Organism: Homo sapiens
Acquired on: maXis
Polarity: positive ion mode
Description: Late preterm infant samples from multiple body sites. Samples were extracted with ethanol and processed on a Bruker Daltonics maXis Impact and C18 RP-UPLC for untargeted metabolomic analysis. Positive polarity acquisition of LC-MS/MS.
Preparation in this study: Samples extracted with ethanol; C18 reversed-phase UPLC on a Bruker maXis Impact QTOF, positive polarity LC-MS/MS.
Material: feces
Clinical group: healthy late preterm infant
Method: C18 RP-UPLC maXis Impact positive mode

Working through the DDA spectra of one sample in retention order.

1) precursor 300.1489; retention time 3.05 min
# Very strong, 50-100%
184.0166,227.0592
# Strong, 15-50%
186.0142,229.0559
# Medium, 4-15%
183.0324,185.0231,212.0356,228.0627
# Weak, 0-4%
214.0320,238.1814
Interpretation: Neutral formula C14H22ClN3O2 ([M+H]+); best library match Metoclopramide, SMILES c1(C(=O)NCCN(CC)CC)cc(Cl)c(N)cc1OC. No standard was run, so an isomer is possible.
Annotated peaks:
  183.0324 = C8H8ClN2O+
  184.0166 = C8H7ClNO2+
  227.0592 = C10H12ClN2O2+ (C4H11N lost)

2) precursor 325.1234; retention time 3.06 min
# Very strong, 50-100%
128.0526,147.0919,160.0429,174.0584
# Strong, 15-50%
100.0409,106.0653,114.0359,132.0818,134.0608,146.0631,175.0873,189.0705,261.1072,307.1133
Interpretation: Ion formula C15H21N2O4S+; adduct and structure open. Estimated probability 0.97.
Annotated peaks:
  100.0409 = C4H6NO2+
  106.0653 = C7H8N+
  114.0359 = C5H8NS+
  128.0526 = C6H10NS+
  132.0818 = C9H10N+
  134.0608 = C8H8NO+
  146.0631 = C6H12NOS+
  147.0919 = C9H11N2+
  160.0429 = C6H10NO2S+
  174.0584 = C7H12NO2S+
  175.0873 = C10H11N2O+
  189.0705 = C7H13N2O2S+
  261.1072 = C14H17N2OS+ (CH2O2 + H2O lost)
  307.1133 = C15H19N2O3S+ (H2O lost)

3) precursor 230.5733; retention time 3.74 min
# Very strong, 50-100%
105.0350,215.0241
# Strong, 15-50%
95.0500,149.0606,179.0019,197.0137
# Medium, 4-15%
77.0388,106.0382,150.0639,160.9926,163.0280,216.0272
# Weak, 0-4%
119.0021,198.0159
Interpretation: Not annotated.

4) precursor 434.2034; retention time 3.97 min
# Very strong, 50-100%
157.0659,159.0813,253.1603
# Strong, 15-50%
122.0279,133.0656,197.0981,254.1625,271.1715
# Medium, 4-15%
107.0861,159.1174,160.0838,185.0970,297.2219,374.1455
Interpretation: Ion C23H32NO5S+, likely [M+H]+ of C23H31NO5S; structure open. Class: Steroids and steroid derivatives. Estimated probability 0.93.
Annotated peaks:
  107.0861 = C8H11+
  122.0279 = C3H8NO2S+
  133.0656 = C9H9O+
  157.0659 = C11H9O+
  159.0813 = C11H11O+
  159.1174 = C12H15+
  185.0970 = C13H13O+
  297.2219 = C21H29O+
  374.1455 = C20H24NO4S+ (C3H8O lost)

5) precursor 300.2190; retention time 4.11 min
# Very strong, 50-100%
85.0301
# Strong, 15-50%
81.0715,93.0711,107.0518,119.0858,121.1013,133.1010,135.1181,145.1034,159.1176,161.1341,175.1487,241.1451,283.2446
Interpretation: Ion formula C16H30NO4+; adduct and structure open. Estimated probability 0.98.
Annotated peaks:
  81.0715 = C6H9+
  85.0301 = C4H5O2+
  93.0711 = C7H9+
  119.0858 = C9H11+
  121.1013 = C9H13+
  133.1010 = C10H13+
  135.1181 = C10H15+
  159.1176 = C12H15+
  161.1341 = C12H17+
  175.1487 = C13H19+
  241.1451 = C13H21O4+ (C3H9N lost)
